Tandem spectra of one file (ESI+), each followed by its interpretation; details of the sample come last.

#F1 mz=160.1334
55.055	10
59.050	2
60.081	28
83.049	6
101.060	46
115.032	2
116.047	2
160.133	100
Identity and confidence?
The ion is C8H18NO2+. Retention time: 19 s.
Annotated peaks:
m/z 55.055 C4H7+ (C4H11NO2 lost)
m/z 59.050 C3H7O+ (C5H11NO lost)
m/z 60.081 C3H10N+ (C5H8O2 lost)
m/z 83.049 C5H7O+ (C3H11NO lost)
m/z 101.060 C5H9O2+ (C3H9N lost)
m/z 160.133 C8H18NO2+ (precursor)

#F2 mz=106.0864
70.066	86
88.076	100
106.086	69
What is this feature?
C4H11NO2, seen as [M+H]+. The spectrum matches Diethanolamine, OCCNCCO (MSI level 2). Isomers are not excluded. Class: Organic nitrogen compounds > Organonitrogen compounds. Retention time: 20 s.
Annotated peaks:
m/z 70.066 C4H8N+ (2 H2O lost)
m/z 88.076 C4H10NO+ (H2O lost)
m/z 106.086 C4H12NO2+ (precursor)

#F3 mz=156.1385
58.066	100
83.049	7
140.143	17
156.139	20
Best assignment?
The ion is C9H18NO+. Class: Piperidines. Retention time: 22 s.
Annotated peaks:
m/z 58.066 C3H8N+ (C6H10O lost)
m/z 83.049 C5H7O+ (C4H11N lost)
m/z 156.139 C9H18NO+ (precursor)

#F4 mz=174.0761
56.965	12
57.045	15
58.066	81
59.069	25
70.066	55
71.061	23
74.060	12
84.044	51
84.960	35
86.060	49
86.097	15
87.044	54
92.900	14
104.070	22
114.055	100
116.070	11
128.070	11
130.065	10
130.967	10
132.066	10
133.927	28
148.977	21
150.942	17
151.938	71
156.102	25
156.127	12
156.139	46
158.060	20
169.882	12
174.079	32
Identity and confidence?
The ion is C7H12NO4+. Retention time: 25 s.
Annotated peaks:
m/z 58.066 C3H8N+ (C4H4O4 lost)
m/z 70.066 C4H8N+ (C3H4O4 lost)
m/z 74.060 C3H8NO+ (C4H4O3 lost)
m/z 84.044 C4H6NO+ (C3H6O3 lost)
m/z 86.060 C4H8NO+ (C3H4O3 lost)
m/z 86.097 C5H12N+ (C2O4 lost)
m/z 87.044 C4H7O2+ (C3H5NO2 lost)
m/z 104.070 C4H10NO2+ (C3H2O2 lost)
m/z 114.055 C5H8NO2+ (C2H4O2 lost)
m/z 116.070 C5H10NO2+ (C2H2O2 lost)
m/z 128.070 C6H10NO2+ (CH2O2 lost)
m/z 132.066 C5H10NO3+ (C2H2O lost)

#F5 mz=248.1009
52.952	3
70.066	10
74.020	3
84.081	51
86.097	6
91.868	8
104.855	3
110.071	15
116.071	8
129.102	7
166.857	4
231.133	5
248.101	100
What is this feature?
The ion is C10H15N3NaO3+. This ion alone may not settle the call. Retention time: 31 s.
Annotated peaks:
m/z 70.066 C4H8N+ (C6H7N2NaO3 lost)
m/z 84.081 C5H10N+ (C5H5N2NaO3 lost)
m/z 86.097 C5H12N+ (C5H3N2NaO3 lost)
m/z 110.071 C5H8N3+ (C5H7NaO3 lost)
m/z 116.071 C5H10NO2+ (C5H5N2NaO lost)
m/z 129.102 C6H13N2O+ (C4H2NNaO2 lost)
m/z 248.101 C10H15N3NaO3+ (precursor)

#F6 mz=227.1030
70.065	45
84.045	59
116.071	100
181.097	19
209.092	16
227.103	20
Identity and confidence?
Neutral formula C10H14N2O4 ([M+H]+); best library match PyroGlu-Pro, SMILES O=C1CCC(C(=O)N2CCCC2C(=O)O)N1. Class: Carboxylic acids and derivatives. Retention time: 32 s.
Annotated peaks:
m/z 70.065 C4H8N+ pyrrolinium (proline/pyrrolidine immonium)
m/z 84.045 C4H6NO+ (*C1CCC(=O)N1)
m/z 116.071 C5H10NO2+ (C5H5NO2 lost)
m/z 181.097 C9H13N2O2+ (CH2O2 lost)
m/z 209.092 C10H13N2O3+ (H2O lost)
m/z 227.103 C10H15N2O4+ (precursor)

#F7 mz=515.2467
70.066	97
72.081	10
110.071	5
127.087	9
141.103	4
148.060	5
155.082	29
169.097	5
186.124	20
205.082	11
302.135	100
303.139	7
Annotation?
C21H35N6O9+; most likely C21H34N6O9 as [M+H]+. No structure assigned. Class: Carboxylic acids and derivatives. Retention time: 34 s.
Candidates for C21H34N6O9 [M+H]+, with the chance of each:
CC(C)C(NC(=O)C(N)CC(N)=O)C(=O)N1CCCC1C(=O)NCC(=O)NC(CCC(=O)O)C(=O)O (in silico) 21%
not listed 79%
Annotated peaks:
m/z 70.066 C4H8N+
m/z 72.081 C4H10N+
m/z 110.071 C5H8N3+
m/z 127.087 C6H11N2O+
m/z 141.103 C7H13N2O+
m/z 148.060 C5H10NO4+
m/z 155.082 C7H11N2O2+
m/z 169.097 C8H13N2O2+
m/z 186.124 C8H16N3O2+
m/z 205.082 C7H13N2O5+
m/z 302.135 C12H20N3O6+

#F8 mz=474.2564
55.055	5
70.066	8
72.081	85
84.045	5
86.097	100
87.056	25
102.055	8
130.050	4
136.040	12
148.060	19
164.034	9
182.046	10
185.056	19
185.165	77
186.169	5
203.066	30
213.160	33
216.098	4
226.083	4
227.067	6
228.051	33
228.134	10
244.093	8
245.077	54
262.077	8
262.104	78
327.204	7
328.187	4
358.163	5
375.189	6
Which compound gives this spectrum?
C20H36N5O8+; most likely C20H35N5O8 as [M+H]+. No structure assigned. Class: Polypeptides. Retention time: 41 s.
Candidates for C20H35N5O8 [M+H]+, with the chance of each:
CC(C)CC(NC(=O)C(N)C(C)C)C(=O)NC(CC(N)=O)C(=O)NC(CCC(=O)O)C(=O)O (in silico) 13%
not listed 87%
Annotated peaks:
m/z 55.055 C4H7+
m/z 70.066 C4H8N+
m/z 72.081 C4H10N+
m/z 84.045 C4H6NO+
m/z 86.097 C5H12N+
m/z 87.056 C3H7N2O+
m/z 102.055 C4H8NO2+
m/z 130.050 C5H8NO3+
m/z 136.040 C7H6NO2+
m/z 148.060 C5H10NO4+
m/z 164.034 C8H6NO3+
m/z 185.056 C7H9N2O4+
m/z 185.165 C10H21N2O+
m/z 203.066 C7H11N2O5+
m/z 213.160 C11H21N2O2+
m/z 216.098 C8H14N3O4+
m/z 226.083 C9H12N3O4+
m/z 227.067 C9H11N2O5+
m/z 228.051 C9H10NO6+
m/z 228.134 C10H18N3O3+
m/z 244.093 C9H14N3O5+
m/z 245.077 C9H13N2O6+
m/z 262.104 C9H16N3O6+
m/z 328.187 C15H26N3O5+ (C5H10N2O3 lost)
m/z 375.189 C15H27N4O7+ (C5H9NO lost)

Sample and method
Species: Pseudomonas psychrophila
Acquired on: Q Exactive
Preparation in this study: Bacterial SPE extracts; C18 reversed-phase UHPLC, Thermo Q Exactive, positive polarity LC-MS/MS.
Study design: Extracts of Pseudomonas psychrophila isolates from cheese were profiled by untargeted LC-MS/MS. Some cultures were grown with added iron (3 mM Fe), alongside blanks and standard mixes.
Sample metadata: method: C18 RP, positive, Q Exactive
Study: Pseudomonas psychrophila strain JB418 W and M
